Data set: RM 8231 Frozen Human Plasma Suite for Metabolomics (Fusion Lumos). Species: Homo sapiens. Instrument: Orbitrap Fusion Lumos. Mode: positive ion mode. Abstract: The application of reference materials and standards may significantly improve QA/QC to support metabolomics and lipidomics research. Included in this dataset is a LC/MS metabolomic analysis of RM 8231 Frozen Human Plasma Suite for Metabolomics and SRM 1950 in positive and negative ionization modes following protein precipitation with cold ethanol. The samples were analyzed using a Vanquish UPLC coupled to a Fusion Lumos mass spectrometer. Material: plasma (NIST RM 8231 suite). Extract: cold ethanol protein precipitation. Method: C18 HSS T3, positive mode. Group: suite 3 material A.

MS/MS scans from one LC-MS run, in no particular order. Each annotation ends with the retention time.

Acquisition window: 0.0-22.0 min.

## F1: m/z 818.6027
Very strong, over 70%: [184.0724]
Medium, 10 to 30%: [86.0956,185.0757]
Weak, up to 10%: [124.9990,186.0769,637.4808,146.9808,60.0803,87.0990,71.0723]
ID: Likely formula C48H84NO7P ([M+H]+, ion C48H85NO7P+). Likely class: Glycerophospholipids. RT = 14.4 min.
Peak assignments: 86.0956 = C5H12N+ | 124.9990 = C2H6O4P+ | 184.0724 = C5H15NO4P+

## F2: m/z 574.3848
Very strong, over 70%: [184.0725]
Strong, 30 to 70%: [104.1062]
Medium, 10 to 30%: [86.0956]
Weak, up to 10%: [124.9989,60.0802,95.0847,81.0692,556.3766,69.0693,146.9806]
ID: Likely formula C30H56NO7P ([M+H]+, ion C30H57NO7P+). RT = 13.6 min.
Peak assignments: 60.0802 = C3H10N+ | 86.0956 = C5H12N+ | 95.0847 = C7H11+ | 104.1062 = C5H14NO+ | 124.9989 = C2H6O4P+ | 184.0725 = C5H15NO4P+

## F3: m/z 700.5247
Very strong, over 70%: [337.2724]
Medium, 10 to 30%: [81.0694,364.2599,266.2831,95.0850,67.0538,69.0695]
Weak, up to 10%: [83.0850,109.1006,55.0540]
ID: Ion formula C39H75NO7P+; adduct and structure open. RT = 14.2 min.
Peak assignments: 55.0540 = C4H7+ | 67.0538 = C5H7+ | 69.0695 = C5H9+ | 81.0694 = C6H9+ | 83.0850 = C6H11+ | 95.0850 = C7H11+ | 109.1006 = C8H13+ | 266.2831 = C18H36N+ | 364.2599 = C25H34NO+

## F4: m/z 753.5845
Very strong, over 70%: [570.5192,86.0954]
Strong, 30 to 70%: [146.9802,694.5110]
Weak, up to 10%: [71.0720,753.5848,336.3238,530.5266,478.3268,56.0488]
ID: Lipid SM 36:1;O2 (C41H83N2O6P, [M+Na]+); chains and positions are not fixed. RT = 14.1 min.
Peak assignments: 86.0954 = C5H12N+ | 146.9802 = C2H5NaO4P+ | 336.3238 = C22H42NO+ | 530.5266 = C36H68NO+ | 694.5110 = C38H74NNaO6P+ loss of C3H9N | 753.5848 = precursor

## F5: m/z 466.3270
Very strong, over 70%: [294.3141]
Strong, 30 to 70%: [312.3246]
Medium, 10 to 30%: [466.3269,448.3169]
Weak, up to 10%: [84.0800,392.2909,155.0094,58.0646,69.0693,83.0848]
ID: Likely formula C23H48NO6P ([M+H]+, ion C23H49NO6P+). RT = 13.9 min.
Peak assignments: 84.0800 = C5H10N+ | 294.3141 = C20H40N+ | 312.3246 = C20H42NO+ | 466.3269 = precursor

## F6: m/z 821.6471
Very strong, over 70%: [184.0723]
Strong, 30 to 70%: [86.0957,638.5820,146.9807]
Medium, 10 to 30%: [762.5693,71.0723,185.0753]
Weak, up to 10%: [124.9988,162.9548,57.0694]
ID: Ion formula C46H91N2NaO6P+; adduct and structure open. RT = 13.9 min.
Peak assignments: 57.0694 = C4H9+ | 86.0957 = C5H12N+ | 146.9807 = C2H5NaO4P+ | 762.5693 = C43H82NNaO6P+ loss of C3H9N

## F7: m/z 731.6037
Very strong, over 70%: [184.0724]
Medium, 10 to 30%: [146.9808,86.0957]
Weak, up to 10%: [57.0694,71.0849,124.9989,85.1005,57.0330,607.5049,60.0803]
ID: Ion formula C41H84N2O6P+; adduct and structure open. RT = 14.2 min.
Peak assignments: 57.0694 = C4H9+ | 71.0849 = C5H11+ | 85.1005 = C6H13+ | 86.0957 = C5H12N+ | 124.9989 = C2H6O4P+ | 184.0724 = C5H15NO4P+

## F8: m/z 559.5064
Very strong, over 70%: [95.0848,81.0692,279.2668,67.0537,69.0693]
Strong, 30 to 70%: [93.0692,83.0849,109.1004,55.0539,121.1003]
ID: Best ion formula, uncertain: C37H67O3+. RT = 14.2 min.
Peak assignments: 55.0539 = C4H7+ | 67.0537 = C5H7+ | 69.0693 = C5H9+ | 81.0692 = C6H9+ | 83.0849 = C6H11+ | 93.0692 = C7H9+ | 95.0848 = C7H11+ | 109.1004 = C8H13+ | 121.1003 = C9H13+ | 279.2668 = C19H35O+

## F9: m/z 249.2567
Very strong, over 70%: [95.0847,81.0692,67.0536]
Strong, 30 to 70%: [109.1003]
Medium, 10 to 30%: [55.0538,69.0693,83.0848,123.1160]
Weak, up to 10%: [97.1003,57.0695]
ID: Ion formula C18H33+; adduct and structure open. RT = 14.2 min.
Peak assignments: 55.0538 = C4H7+ | 57.0695 = C4H9+ | 67.0536 = C5H7+ | 69.0693 = C5H9+ | 81.0692 = C6H9+ | 83.0848 = C6H11+ | 95.0847 = C7H11+ | 97.1003 = C7H13+ | 109.1003 = C8H13+ | 123.1160 = C9H15+

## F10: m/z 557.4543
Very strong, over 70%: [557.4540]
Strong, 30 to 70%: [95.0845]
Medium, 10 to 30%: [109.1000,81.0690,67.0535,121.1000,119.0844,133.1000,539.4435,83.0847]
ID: Ion formula C36H61O4+; adduct and structure open. RT = 13.9 min.
Peak assignments: 67.0535 = C5H7+ | 81.0690 = C6H9+ | 83.0847 = C6H11+ | 95.0845 = C7H11+ | 109.1000 = C8H13+ | 119.0844 = C9H11+ | 121.1000 = C9H13+ | 133.1000 = C10H13+ | 539.4435 = C36H59O3+ loss of H2O | 557.4540 = precursor

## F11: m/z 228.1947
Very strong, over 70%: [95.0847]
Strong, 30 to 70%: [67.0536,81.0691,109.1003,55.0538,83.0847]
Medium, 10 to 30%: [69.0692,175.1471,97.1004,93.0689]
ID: Ion formula C13H26NO2+; adduct and structure open. RT = 13.8 min.
Peak assignments: 55.0538 = C4H7+ | 67.0536 = C5H7+ | 69.0692 = C5H9+ | 81.0691 = C6H9+ | 83.0847 = C6H11+ | 93.0689 = C7H9+ | 95.0847 = C7H11+ | 97.1004 = C7H13+ | 109.1003 = C8H13+ | 175.1471 = C13H19+ loss of 2 H2O + NH3

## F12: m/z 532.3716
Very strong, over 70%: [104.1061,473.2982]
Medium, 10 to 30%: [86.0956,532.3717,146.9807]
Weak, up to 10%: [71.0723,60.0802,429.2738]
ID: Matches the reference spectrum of LPC O-18:0: C26H56NO6P, ion [M+Na]+. RT = 14.0 min.
Peak assignments: 86.0956 = C5H12N+ | 104.1061 = C5H14NO+ | 146.9807 = C2H5NaO4P+ | 473.2982 = C23H47NaO6P+ loss of C3H9N | 532.3717 = precursor

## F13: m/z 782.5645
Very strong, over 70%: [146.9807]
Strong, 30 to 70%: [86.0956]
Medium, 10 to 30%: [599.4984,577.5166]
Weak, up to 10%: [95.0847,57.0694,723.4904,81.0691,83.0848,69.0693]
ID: Lipid PC 34:1 (C42H82NO8P, [M+Na]+); chains and positions are not fixed. RT = 14.5 min.
Peak assignments: 57.0694 = C4H9+ | 69.0693 = C5H9+ | 81.0691 = C6H9+ | 83.0848 = C6H11+ | 86.0956 = C5H12N+ | 95.0847 = C7H11+ | 146.9807 = C2H5NaO4P+ | 723.4904 = C39H73NaO8P+ loss of C3H9N

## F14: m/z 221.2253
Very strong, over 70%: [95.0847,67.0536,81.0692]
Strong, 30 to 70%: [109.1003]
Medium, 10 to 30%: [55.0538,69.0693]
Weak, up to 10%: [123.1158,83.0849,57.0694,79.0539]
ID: Ion formula C16H29+; adduct and structure open. RT = 13.6 min.
Peak assignments: 55.0538 = C4H7+ | 57.0694 = C4H9+ | 67.0536 = C5H7+ | 69.0693 = C5H9+ | 79.0539 = C6H7+ | 81.0692 = C6H9+ | 83.0849 = C6H11+ | 95.0847 = C7H11+ | 109.1003 = C8H13+ | 123.1158 = C9H15+ loss of C7H14

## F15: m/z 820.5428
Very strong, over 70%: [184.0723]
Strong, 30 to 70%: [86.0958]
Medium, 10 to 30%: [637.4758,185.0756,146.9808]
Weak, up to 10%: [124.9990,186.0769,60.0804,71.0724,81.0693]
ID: Ion formula C44H80NNaO9P+; adduct and structure open. Another ion of the same compound would help confirm this. RT = 14.3 min.
Peak assignments: 86.0958 = C5H12N+ | 146.9808 = C2H5NaO4P+

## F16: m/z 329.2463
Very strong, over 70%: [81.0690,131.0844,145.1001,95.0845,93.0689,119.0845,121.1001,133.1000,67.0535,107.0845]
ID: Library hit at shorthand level: FA 22:6 | C22H32O2 | [M+H]+. RT = 13.7 min.
Peak assignments: 67.0535 = C5H7+ | 81.0690 = C6H9+ | 93.0689 = C7H9+ | 95.0845 = C7H11+ | 107.0845 = C8H11+ | 119.0845 = C9H11+ | 121.1001 = C9H13+ | 131.0844 = C10H11+ | 133.1000 = C10H13+ | 145.1001 = C11H13+

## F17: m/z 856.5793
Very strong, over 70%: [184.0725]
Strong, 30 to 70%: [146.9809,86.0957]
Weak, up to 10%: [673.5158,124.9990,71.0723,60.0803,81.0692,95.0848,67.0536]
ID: Ion formula C48H84NNaO8P+; adduct and structure open. Another ion of the same compound would help confirm this. RT = 13.6 min.
Peak assignments: 86.0957 = C5H12N+ | 146.9809 = C2H5NaO4P+ | 673.5158 = C45H69O4+

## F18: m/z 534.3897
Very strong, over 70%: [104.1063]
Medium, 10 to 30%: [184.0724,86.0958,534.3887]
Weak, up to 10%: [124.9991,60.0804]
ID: Ion formula C28H57NO6P+; adduct and structure open. RT = 13.7 min.
Peak assignments: 60.0804 = C3H10N+ | 86.0958 = C5H12N+ | 104.1063 = C5H14NO+ | 124.9991 = C2H6O4P+ | 184.0724 = C5H15NO4P+ | 534.3887 = precursor

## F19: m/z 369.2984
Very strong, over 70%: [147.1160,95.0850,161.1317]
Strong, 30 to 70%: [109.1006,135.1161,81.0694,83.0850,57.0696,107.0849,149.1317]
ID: Ion formula C22H41O4+; adduct and structure open. RT = 14.1 min.
Peak assignments: 57.0696 = C4H9+ | 81.0694 = C6H9+ | 83.0850 = C6H11+ | 95.0850 = C7H11+ | 107.0849 = C8H11+ | 109.1006 = C8H13+ | 135.1161 = C10H15+ | 147.1160 = C11H15+ | 149.1317 = C11H17+ | 161.1317 = C12H17+

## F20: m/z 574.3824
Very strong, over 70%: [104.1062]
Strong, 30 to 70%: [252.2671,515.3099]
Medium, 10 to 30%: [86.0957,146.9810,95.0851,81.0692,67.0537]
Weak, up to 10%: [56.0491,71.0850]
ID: Likely formula C28H58NO7P ([M+Na]+, ion C28H58NNaO7P+). RT = 14.2 min.
Peak assignments: 56.0491 = C3H6N+ | 67.0537 = C5H7+ | 71.0850 = C5H11+ | 81.0692 = C6H9+ | 86.0957 = C5H12N+ | 95.0851 = C7H11+ | 104.1062 = C5H14NO+ | 146.9810 = C2H5NaO4P+ | 252.2671 = C17H34N+

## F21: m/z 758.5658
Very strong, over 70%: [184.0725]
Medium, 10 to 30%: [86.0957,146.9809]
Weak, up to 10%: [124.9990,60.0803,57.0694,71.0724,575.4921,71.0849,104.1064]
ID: Lipid PC 34:2 (C42H80NO8P, [M+H]+); chains and positions are not fixed. RT = 14.0 min.
Peak assignments: 86.0957 = C5H12N+ | 124.9990 = C2H6O4P+ | 184.0725 = C5H15NO4P+

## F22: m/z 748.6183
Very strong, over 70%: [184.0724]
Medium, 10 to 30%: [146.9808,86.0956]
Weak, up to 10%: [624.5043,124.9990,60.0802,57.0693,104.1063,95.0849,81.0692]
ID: Lipid PC O-34:0 (C42H86NO7P, [M+H]+); chains and positions are not fixed. RT = 14.3 min.
Peak assignments: 86.0956 = C5H12N+ | 124.9990 = C2H6O4P+ | 184.0724 = C5H15NO4P+

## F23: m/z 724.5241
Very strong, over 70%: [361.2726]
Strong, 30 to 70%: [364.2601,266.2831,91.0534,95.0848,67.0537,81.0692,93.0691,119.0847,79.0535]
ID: Ion formula C41H75NO7P+; adduct and structure open. RT = 13.9 min.
Peak assignments: 67.0537 = C5H7+ | 79.0535 = C6H7+ | 81.0692 = C6H9+ | 91.0534 = C7H7+ | 93.0691 = C7H9+ | 95.0848 = C7H11+ | 119.0847 = C9H11+ | 266.2831 = C18H36N+ | 361.2726 = C26H35N+• | 364.2601 = C25H34NO+

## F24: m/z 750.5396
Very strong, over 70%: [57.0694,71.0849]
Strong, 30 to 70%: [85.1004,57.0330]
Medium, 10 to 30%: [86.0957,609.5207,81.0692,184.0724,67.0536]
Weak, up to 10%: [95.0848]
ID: Ion formula C43H77NO7P+; adduct and structure open. RT = 14.1 min.
Peak assignments: 57.0330 = C3H5O+ | 57.0694 = C4H9+ | 67.0536 = C5H7+ | 71.0849 = C5H11+ | 81.0692 = C6H9+ | 85.1004 = C6H13+ | 86.0957 = C5H12N+ | 95.0848 = C7H11+ | 184.0724 = C5H15NO4P+ | 609.5207 = C41H69O3+

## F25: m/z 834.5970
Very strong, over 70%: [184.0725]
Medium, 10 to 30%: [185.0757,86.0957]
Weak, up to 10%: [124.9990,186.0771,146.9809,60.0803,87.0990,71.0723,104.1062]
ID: Lipid PC 40:6 (C48H84NO8P, [M+H]+); chains and positions are not fixed. RT = 14.1 min.
Peak assignments: 86.0957 = C5H12N+ | 124.9990 = C2H6O4P+ | 184.0725 = C5H15NO4P+

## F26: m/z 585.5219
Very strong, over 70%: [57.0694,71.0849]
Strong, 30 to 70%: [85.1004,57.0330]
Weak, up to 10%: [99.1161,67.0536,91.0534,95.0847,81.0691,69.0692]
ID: Best ion formula, uncertain: C39H69O3+. Another ion of the same compound would help confirm this. RT = 14.4 min.
Peak assignments: 57.0330 = C3H5O+ | 57.0694 = C4H9+ | 67.0536 = C5H7+ | 71.0849 = C5H11+ | 85.1004 = C6H13+ | 91.0534 = C7H7+ | 99.1161 = C7H15+

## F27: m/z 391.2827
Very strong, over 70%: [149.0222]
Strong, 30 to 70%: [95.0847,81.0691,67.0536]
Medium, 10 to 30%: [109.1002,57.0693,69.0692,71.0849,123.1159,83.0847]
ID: Ion formula C24H39O4+; adduct and structure open. RT = 14.2 min.
Peak assignments: 57.0693 = C4H9+ | 67.0536 = C5H7+ | 69.0692 = C5H9+ | 71.0849 = C5H11+ | 81.0691 = C6H9+ | 83.0847 = C6H11+ | 95.0847 = C7H11+ | 109.1002 = C8H13+ | 123.1159 = C9H15+ | 149.0222 = C8H5O3+

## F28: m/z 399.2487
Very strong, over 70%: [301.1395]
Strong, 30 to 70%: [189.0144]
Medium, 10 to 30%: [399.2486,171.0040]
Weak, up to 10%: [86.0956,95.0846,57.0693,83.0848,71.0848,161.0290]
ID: Likely formula C23H36O4 ([M+Na]+, ion C23H36NaO4+). Likely class: Benzene and substituted derivatives. RT = 14.1 min.
Peak assignments: 57.0693 = C4H9+ | 71.0848 = C5H11+ | 83.0848 = C6H11+ | 95.0846 = C7H11+ | 189.0144 = C8H6NaO4+ | 301.1395 = C16H22NaO4+ loss of C7H14 | 399.2486 = precursor
Chance of each structure for C23H36O4 [M+Na]+: 2-O-heptan-2-yl 1-O-octyl benzene-1,2-dicarboxylate, CCCCCCCCOC(=O)c1ccccc1C(=O)OC(C)CCCCC 0.06 | CCCCCCCCOC(=O)c1ccccc1C(=O)OC(C(C)C)C(C)C 0.06 | 2-O-heptan-4-yl 1-O-octyl benzene-1,2-dicarboxylate, CCCCCCCCOC(=O)c1ccccc1C(=O)OC(CCC)CCC 0.05 | 1-O-heptyl 2-O-octyl benzene-1,2-dicarboxylate, CCCCCCCCOC(=O)c1ccccc1C(=O)OCCCCCCC (in silico) 0.04 | CCCCCCCCOC(=O)c1ccccc1C(=O)OC(C)CCC(C)C 0.03 | not listed 0.76

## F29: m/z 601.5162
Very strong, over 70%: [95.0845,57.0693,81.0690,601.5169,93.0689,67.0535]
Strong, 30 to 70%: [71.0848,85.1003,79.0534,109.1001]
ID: Ion formula C39H69O4+; adduct and structure open. RT = 13.8 min.
Peak assignments: 57.0693 = C4H9+ | 67.0535 = C5H7+ | 71.0848 = C5H11+ | 79.0534 = C6H7+ | 81.0690 = C6H9+ | 85.1003 = C6H13+ | 93.0689 = C7H9+ | 95.0845 = C7H11+ | 109.1001 = C8H13+ | 601.5169 = precursor

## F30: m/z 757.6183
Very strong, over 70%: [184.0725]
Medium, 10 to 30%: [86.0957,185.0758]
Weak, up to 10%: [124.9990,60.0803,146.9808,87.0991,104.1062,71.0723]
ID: Level 3: SM 38:2;O2 | C43H85N2O6P | [M+H]+. RT = 14.6 min.
Peak assignments: 86.0957 = C5H12N+ | 124.9990 = C2H6O4P+ | 184.0725 = C5H15NO4P+

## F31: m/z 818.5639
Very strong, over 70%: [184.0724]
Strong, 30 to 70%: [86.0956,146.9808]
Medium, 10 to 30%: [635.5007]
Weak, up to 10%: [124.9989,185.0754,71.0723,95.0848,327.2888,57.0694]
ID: Ion formula C45H82NNaO8P+; adduct and structure open. Likely class: Glycerophospholipids. RT = 13.9 min.
Peak assignments: 86.0956 = C5H12N+ | 146.9808 = C2H5NaO4P+ | 635.5007 = C42H67O4+

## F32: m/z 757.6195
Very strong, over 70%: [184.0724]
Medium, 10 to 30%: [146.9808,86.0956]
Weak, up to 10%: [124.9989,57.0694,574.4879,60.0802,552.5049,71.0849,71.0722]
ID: Lipid SM 38:2;O2 (C43H85N2O6P, [M+H]+); chains and positions are not fixed. RT = 14.2 min.
Peak assignments: 86.0956 = C5H12N+ | 124.9989 = C2H6O4P+ | 184.0724 = C5H15NO4P+

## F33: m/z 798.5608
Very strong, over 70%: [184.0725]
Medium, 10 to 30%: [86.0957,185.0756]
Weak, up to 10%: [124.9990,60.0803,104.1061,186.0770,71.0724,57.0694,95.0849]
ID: Lipid PC 36:4;O (C44H80NO9P, [M+H]+); chains and positions are not fixed. RT = 14.4 min.
Peak assignments: 86.0957 = C5H12N+ | 124.9990 = C2H6O4P+ | 184.0725 = C5H15NO4P+

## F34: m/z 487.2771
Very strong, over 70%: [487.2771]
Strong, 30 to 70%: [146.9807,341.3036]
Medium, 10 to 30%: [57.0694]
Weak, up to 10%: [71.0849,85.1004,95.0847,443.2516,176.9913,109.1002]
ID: Ion formula C23H45NaO7P+; adduct and structure open. May be an in-source fragment. RT = 13.6 min.
Peak assignments: 57.0694 = C4H9+ | 71.0849 = C5H11+ | 85.1004 = C6H13+ | 95.0847 = C7H11+ | 146.9807 = C2H5NaO4P+ | 176.9913 = C3H7NaO5P+ | 341.3036 = C21H41O3+ | 487.2771 = precursor

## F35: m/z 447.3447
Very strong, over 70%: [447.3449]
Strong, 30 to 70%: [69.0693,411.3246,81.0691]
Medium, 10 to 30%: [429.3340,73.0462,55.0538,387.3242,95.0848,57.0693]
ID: Ion formula C28H47O4+; adduct and structure open. RT = 13.8 min.
Peak assignments: 55.0538 = C4H7+ | 57.0693 = C4H9+ | 69.0693 = C5H9+ | 81.0691 = C6H9+ | 95.0848 = C7H11+ | 387.3242 = C26H43O2+ loss of C2H4O2 | 429.3340 = C28H45O3+ loss of H2O | 447.3449 = precursor

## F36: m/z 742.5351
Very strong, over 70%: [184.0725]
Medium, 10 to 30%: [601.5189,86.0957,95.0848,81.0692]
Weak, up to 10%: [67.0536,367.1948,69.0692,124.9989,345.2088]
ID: Ion formula C41H77NO8P+; adduct and structure open. RT = 13.6 min.
Peak assignments: 67.0536 = C5H7+ | 69.0692 = C5H9+ | 81.0692 = C6H9+ | 86.0957 = C5H12N+ | 95.0848 = C7H11+ | 124.9989 = C2H6O4P+ | 184.0725 = C5H15NO4P+

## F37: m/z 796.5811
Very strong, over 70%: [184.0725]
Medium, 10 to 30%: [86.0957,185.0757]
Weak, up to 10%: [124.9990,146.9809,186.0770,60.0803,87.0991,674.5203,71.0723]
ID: Best ion formula, uncertain: C45H83NO8P+. RT = 14.1 min.
Peak assignments: 86.0957 = C5H12N+ | 124.9990 = C2H6O4P+ | 184.0725 = C5H15NO4P+
